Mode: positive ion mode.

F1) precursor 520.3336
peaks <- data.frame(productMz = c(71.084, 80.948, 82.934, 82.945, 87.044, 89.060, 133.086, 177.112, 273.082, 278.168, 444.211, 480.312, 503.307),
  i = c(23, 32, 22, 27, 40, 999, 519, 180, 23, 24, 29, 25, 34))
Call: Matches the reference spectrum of undecaethylene glycol. Formula C22H46O12, ion [M+NH4]+, structure OCCOCCOCCOCCOCCOCCOCCOCCOCCOCCOCCO. Regioisomers cannot be ruled out by MS2. (Organic oxygen compounds / Organooxygen compounds). Retention time: 2.0 min.
Peak assignments: 87.044: C4H7O2+ | 89.060: C4H9O2+ from *CCOCCO | 177.112: C8H17O4+ from *CCOCCOCCOCCO | 503.307: C22H47O12+ (loss of NH3)

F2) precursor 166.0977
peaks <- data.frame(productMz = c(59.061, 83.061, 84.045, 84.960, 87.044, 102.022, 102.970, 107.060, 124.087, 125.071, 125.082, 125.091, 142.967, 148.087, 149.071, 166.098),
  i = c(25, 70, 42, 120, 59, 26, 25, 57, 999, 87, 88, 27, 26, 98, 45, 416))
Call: Ion formula C8H12N3O+; adduct and structure open. Confidence 0.99. Retention time: 2.3 min.
Peak assignments: 83.061: C4H7N2+ (loss of C4H5NO) | 84.045: C4H6NO+ (loss of C4H6N2) | 107.060: C6H7N2+ (loss of C2H5NO) | 124.087: C6H10N3+ (loss of C2H2O) | 125.071: C6H9N2O+ (loss of C2H3N) | 148.087: C8H10N3+ (loss of H2O) | 149.071: C8H9N2O+ (loss of NH3) | 166.098: precursor

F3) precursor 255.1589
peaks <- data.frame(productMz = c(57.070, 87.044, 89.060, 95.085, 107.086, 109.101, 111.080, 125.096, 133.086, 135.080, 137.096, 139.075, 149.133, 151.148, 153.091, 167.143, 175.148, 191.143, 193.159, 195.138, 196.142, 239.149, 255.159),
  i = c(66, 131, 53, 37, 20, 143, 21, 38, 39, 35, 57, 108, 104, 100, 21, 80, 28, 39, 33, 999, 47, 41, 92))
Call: Ion formula C14H23O4+; adduct and structure open. Confidence 0.99. Retention time: 1.8 min.
Peak assignments: 57.070: C4H9+ | 87.044: C4H7O2+ | 109.101: C8H13+ | 137.096: C9H13O+ | 139.075: C8H11O2+ | 149.133: C11H17+ | 151.148: C11H19+ | 167.143: C11H19O+ (loss of C3H4O3) | 195.138: C12H19O2+ (loss of C2H4O2) | 255.159: precursor

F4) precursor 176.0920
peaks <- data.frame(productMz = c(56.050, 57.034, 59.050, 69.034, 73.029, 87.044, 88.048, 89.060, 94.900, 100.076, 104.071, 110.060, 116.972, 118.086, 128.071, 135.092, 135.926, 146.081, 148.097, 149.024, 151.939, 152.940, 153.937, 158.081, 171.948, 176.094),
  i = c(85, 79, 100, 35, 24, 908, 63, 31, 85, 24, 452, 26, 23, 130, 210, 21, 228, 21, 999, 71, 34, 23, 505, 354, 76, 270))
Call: Ion formula C7H14NO4+; adduct and structure open. Confidence 0.95. Retention time: 2.2 min.
Peak assignments: 56.050: C3H6N+ | 57.034: C3H5O+ | 59.050: C3H7O+ | 87.044: C4H7O2+ (loss of C3H7NO2) | 104.071: C4H10NO2+ (loss of C3H4O2) | 118.086: C5H12NO2+ (loss of C2H2O2) | 128.071: C6H10NO2+ (loss of CH4O2) | 148.097: C6H14NO3+ (loss of CO) | 158.081: C7H12NO3+ (loss of H2O)

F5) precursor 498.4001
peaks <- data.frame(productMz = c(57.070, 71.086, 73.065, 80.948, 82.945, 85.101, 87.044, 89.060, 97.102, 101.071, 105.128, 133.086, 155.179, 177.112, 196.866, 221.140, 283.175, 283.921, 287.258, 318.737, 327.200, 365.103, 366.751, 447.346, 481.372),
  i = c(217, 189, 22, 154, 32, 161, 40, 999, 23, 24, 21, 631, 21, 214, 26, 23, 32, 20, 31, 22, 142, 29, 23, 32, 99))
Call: C25H56NO8+; most likely C25H52O8 as [M+NH4]+. No structure assigned. Class: Organooxygen compounds. Confidence 0.99. Retention time: 2.3 min.
Candidates for C25H52O8 [M+NH4]+, with the chance of each: CCCCCCCCCCCOCCOCCOCCOCCOCCOCCOCCO, p=0.30 | something else, p=0.70
Peak assignments: 57.070: C4H9+ | 71.086: C5H11+ | 85.101: C6H13+ | 87.044: C4H7O2+ | 89.060: C4H9O2+ | 177.112: C8H17O4+ | 327.200: C14H31O8+ | 481.372: C25H53O8+ (loss of NH3)

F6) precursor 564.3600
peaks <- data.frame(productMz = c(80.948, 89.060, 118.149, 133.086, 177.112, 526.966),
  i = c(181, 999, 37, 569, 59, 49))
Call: [M+NH4]+ of C24H50O13: dodecaethylene glycol, OCCOCCOCCOCCOCCOCCOCCOCCOCCOCCOCCOCCO, or an isomer much like it. Class: Organooxygen compounds. Confidence 0.92. Retention time: 2.3 min.
Candidates for C24H50O13 [M+NH4]+, with the chance of each: dodecaethylene glycol, OCCOCCOCCOCCOCCOCCOCCOCCOCCOCCOCCOCCO, p=0.47 | something else, p=0.53
Peak assignments: 89.060: C4H9O2+ | 177.112: C8H17O4+

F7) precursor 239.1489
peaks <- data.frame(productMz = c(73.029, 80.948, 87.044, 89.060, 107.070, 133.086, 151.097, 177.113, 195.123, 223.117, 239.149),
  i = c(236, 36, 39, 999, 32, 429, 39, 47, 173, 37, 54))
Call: Ion formula C10H23O6+; adduct and structure open. Class: Organooxygen compounds. Possibly formed in the source. Confidence 1.00. Retention time: 2.5 min.
Peak assignments: 73.029: C3H5O2+ | 89.060: C4H9O2+ | 177.113: C8H17O4+ (loss of C2H6O2) | 195.123: C8H19O5+ (loss of C2H4O) | 239.149: precursor

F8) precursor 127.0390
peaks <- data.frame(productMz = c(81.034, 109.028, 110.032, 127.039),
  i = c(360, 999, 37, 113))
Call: Ion formula C6H7O3+; adduct and structure open. Confidence 1.00. Retention time: 1.8 min.
Peak assignments: 81.034: C5H5O+ (loss of CH2O2) | 109.028: C6H5O2+ (loss of H2O) | 127.039: precursor

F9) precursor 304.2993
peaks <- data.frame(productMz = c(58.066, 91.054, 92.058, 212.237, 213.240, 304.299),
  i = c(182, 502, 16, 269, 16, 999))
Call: [M]+ of C21H38N: Benzododecinium, CCCCCCCCCCCC[N+](C)(C)Cc1ccccc1, or an isomer much like it. Class: Benzene and substituted derivatives. Confidence 0.96. Retention time: 2.1 min.
Candidates for C21H38N [M]+, with the chance of each: Benzododecinium, CCCCCCCCCCCC[N+](C)(C)Cc1ccccc1, p=0.48 | something else, p=0.52
Peak assignments: 58.066: C3H8N+ | 91.054: C7H7+ | 212.237: C14H30N+ (loss of C7H8) | 304.299: precursor

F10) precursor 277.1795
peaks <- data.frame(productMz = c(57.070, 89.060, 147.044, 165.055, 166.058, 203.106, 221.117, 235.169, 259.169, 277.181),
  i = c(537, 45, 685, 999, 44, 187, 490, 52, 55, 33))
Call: Ion formula C17H25O3+; adduct and structure open. Class: Cinnamic acids and derivatives. Confidence 1.00. Retention time: 2.1 min.
Peak assignments: 57.070: C4H9+ | 147.044: C9H7O2+ | 165.055: C9H9O3+ | 203.106: C13H15O2+ (loss of C4H10O) | 221.117: C13H17O3+ (loss of C4H8) | 235.169: C15H23O2+ (loss of C2H2O) | 259.169: C17H23O2+ (loss of H2O) | 277.181: precursor

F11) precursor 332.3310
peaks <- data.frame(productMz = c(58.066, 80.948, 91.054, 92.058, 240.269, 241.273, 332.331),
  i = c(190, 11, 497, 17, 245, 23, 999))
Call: Ion formula C23H42N+; adduct and structure open. Class: Benzene and substituted derivatives. Confidence 1.00. Retention time: 2.4 min.
Peak assignments: 58.066: C3H8N+ | 91.054: C7H7+ | 240.269: C16H34N+ (loss of C7H8) | 332.331: precursor

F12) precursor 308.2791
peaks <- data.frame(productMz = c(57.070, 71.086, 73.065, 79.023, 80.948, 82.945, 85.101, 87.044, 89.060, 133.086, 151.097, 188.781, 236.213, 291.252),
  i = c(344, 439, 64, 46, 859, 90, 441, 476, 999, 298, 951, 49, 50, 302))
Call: C16H38NO4+; most likely C16H34O4 as [M+NH4]+. No structure assigned. Class: Organooxygen compounds. Confidence 0.92. Retention time: 2.2 min.
Candidates for C16H34O4 [M+NH4]+, with the chance of each: 2-[2-(2-decoxyethoxy)ethoxy]ethanol, CCCCCCCCCCOCCOCCOCCO, p=0.45 | something else, p=0.55
Peak assignments: 57.070: C4H9+ | 71.086: C5H11+ | 73.065: C4H9O+ | 85.101: C6H13+ | 87.044: C4H7O2+ | 151.097: C6H15O4+ | 291.252: C16H35O4+ (loss of NH3)

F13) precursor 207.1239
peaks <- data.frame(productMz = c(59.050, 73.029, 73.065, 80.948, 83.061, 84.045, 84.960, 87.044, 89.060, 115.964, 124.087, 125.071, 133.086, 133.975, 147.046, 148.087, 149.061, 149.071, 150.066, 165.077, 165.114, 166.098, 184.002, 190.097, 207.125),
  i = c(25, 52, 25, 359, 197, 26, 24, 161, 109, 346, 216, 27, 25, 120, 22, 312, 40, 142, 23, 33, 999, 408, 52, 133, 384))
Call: Ion formula C10H15N4O+; adduct and structure open. Confidence 1.00. Retention time: 2.5 min.
Peak assignments: 83.061: C4H7N2+ | 124.087: C6H10N3+ (loss of C4H5NO) | 148.087: C8H10N3+ (loss of C2H5NO) | 149.071: C8H9N2O+ (loss of C2H6N2) | 165.114: C8H13N4+ (loss of C2H2O) | 166.098: C8H12N3O+ (loss of C2H3N) | 190.097: C10H12N3O+ (loss of NH3) | 207.125: precursor

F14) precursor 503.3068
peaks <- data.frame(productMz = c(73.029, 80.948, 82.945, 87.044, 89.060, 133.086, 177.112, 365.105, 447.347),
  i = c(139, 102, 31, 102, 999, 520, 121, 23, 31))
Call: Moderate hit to undecaethylene glycol, OCCOCCOCCOCCOCCOCCOCCOCCOCCOCCOCCO; C22H46O12 as [M+H]+. The formula is firmer than the structure. Compound class: Organooxygen compounds. Retention time: 2.4 min.
Peak assignments: 87.044: C4H7O2+ | 89.060: C4H9O2+ | 177.112: C8H17O4+

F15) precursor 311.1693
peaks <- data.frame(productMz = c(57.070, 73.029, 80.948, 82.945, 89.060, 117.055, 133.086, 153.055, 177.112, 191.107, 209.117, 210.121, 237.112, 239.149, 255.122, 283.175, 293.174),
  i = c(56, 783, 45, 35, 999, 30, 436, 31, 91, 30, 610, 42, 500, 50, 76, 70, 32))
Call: C13H27O8+; most likely C13H26O8 as [M+H]+. No structure assigned. Confidence 0.97. Retention time: 1.9 min.
Candidates for C13H26O8 [M+H]+, with the chance of each: O=COCCOCCOCCOCCOCCOCCO, p=0.57 | something else, p=0.43
Peak assignments: 57.070: C4H9+ | 73.029: C3H5O2+ | 89.060: C4H9O2+ | 177.112: C8H17O4+ | 209.117: C12H17O3+ | 239.149: C10H23O6+ (loss of C3H4O2) | 283.175: C12H27O7+ (loss of CO)

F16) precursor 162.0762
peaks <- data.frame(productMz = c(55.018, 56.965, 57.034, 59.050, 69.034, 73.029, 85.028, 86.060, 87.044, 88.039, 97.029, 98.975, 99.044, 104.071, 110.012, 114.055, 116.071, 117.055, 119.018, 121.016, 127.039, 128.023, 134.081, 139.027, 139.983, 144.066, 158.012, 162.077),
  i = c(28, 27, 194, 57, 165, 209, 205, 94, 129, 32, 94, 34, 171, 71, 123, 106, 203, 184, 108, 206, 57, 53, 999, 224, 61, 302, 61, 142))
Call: Ion formula C6H12NO4+; adduct and structure open. Confidence 0.97. Retention time: 2.0 min.
Peak assignments: 57.034: C3H5O+ | 59.050: C3H7O+ | 69.034: C4H5O+ (loss of C2H7NO3) | 73.029: C3H5O2+ (loss of C3H7NO2) | 85.028: C4H5O2+ (loss of C2H7NO2) | 86.060: C4H8NO+ (loss of C2H4O3) | 87.044: C4H7O2+ (loss of C2H5NO2) | 97.029: C5H5O2+ (loss of CH7NO2) | 99.044: C5H7O2+ (loss of CH5NO2) | 104.071: C4H10NO2+ (loss of C2H2O2) | 114.055: C5H8NO2+ (loss of CH4O2) | 116.071: C5H10NO2+ (loss of CH2O2) | 117.055: C5H9O3+ (loss of CH3NO) | 127.039: C6H7O3+ (loss of H2O + NH3) | 134.081: C5H12NO3+ (loss of CO) | 144.066: C6H10NO3+ (loss of H2O) | 162.077: precursor

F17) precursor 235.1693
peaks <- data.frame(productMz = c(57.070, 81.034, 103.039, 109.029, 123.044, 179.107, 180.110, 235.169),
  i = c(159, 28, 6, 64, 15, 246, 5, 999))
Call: Ion formula C15H23O2+; adduct and structure open. Confidence 1.00. Retention time: 2.2 min.
Peak assignments: 57.070: C4H9+ | 81.034: C5H5O+ | 109.029: C6H5O2+ | 123.044: C7H7O2+ | 179.107: C11H15O2+ (loss of C4H8) | 235.169: precursor

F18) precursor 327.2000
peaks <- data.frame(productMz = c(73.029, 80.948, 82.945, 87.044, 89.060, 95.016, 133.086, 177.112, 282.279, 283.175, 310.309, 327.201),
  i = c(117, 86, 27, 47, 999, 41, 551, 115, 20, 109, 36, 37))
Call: Ion formula C14H31O8+; adduct and structure open. Class: Organooxygen compounds. Confidence 1.00. Retention time: 2.4 min.
Peak assignments: 73.029: C3H5O2+ | 87.044: C4H7O2+ | 89.060: C4H9O2+ | 177.112: C8H17O4+ | 283.175: C12H27O7+ (loss of C2H4O) | 327.201: precursor

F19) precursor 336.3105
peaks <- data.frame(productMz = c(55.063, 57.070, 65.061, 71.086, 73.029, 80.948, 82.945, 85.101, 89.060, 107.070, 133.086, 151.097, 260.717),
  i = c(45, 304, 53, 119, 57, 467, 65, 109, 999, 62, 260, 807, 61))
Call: [M+NH4]+ of C18H38O4: Triethylene Glycol Monododecyl Ether, CCCCCCCCCCCCOCCOCCOCCO, or an isomer much like it. Class: Organooxygen compounds. Confidence 0.92. Retention time: 2.5 min.
Candidates for C18H38O4 [M+NH4]+, with the chance of each: Triethylene Glycol Monododecyl Ether, CCCCCCCCCCCCOCCOCCOCCO, p=0.38 | 2-[2-(2-dodecan-2-yloxyethoxy)ethoxy]ethanol, CCCCCCCCCCC(C)OCCOCCOCCO, p=0.05 | 2-[2-(2-dodecan-3-yloxyethoxy)ethoxy]ethanol, CCCCCCCCCC(CC)OCCOCCOCCO, p=0.04 | something else, p=0.53
Peak assignments: 57.070: C4H9+ | 71.086: C5H11+ | 73.029: C3H5O2+ | 85.101: C6H13+ | 107.070: C4H11O3+ | 151.097: C6H15O4+

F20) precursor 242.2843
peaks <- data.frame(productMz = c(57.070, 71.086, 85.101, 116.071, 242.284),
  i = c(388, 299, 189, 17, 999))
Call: Ion formula C16H36N+; adduct and structure open. Class: Organonitrogen compounds. Confidence 1.00. Retention time: 2.2 min.
Peak assignments: 57.070: C4H9+ | 71.086: C5H11+ | 85.101: C6H13+ | 242.284: precursor

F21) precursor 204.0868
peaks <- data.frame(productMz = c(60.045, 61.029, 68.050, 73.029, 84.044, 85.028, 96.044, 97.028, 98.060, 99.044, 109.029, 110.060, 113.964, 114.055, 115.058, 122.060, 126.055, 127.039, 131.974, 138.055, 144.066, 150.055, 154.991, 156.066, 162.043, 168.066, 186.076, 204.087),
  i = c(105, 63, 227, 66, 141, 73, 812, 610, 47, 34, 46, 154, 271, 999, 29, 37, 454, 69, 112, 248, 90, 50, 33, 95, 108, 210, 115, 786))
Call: Ion formula C8H14NO5+; adduct and structure open. Confidence 1.00. Retention time: 2.4 min.
Peak assignments: 60.045: C2H6NO+ | 61.029: C2H5O2+ | 68.050: C4H6N+ | 73.029: C3H5O2+ | 84.044: C4H6NO+ | 85.028: C4H5O2+ | 96.044: C5H6NO+ | 97.028: C5H5O2+ | 98.060: C5H8NO+ | 109.029: C6H5O2+ (loss of C2H9NO3) | 110.060: C6H8NO+ (loss of C2H6O4) | 114.055: C5H8NO2+ (loss of C3H6O3) | 126.055: C6H8NO2+ (loss of C2H6O3) | 127.039: C6H7O3+ (loss of C2H7NO2) | 138.055: C7H8NO2+ (loss of CH6O3) | 144.066: C6H10NO3+ (loss of C2H4O2) | 150.055: C8H8NO2+ (loss of 3 H2O) | 156.066: C7H10NO3+ (loss of CH4O2) | 168.066: C8H10NO3+ (loss of 2 H2O) | 186.076: C8H12NO4+ (loss of H2O) | 204.087: precursor

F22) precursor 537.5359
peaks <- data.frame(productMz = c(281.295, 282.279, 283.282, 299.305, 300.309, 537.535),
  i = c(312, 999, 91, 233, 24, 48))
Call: C34H69N2O2+; most likely C34H68N2O2 as [M+H]+. No structure assigned. Class: Fatty Acyls. Confidence 1.00. Retention time: 2.4 min.
Candidates for C34H68N2O2 [M+H]+, with the chance of each: N-[2-(hexadecanoylamino)ethyl]hexadecanamide, CCCCCCCCCCCCCCCC(=O)NCCNC(=O)CCCCCCCCCCCCCCC, p=0.52 | something else, p=0.48
Peak assignments: 281.295: C18H37N2+ | 282.279: C18H36NO+ | 299.305: C18H39N2O+ | 537.535: precursor

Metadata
MS platform: Q Exactive
Run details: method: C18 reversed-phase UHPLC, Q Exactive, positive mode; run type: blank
Title: EMP 500 Metabolomics
Tags: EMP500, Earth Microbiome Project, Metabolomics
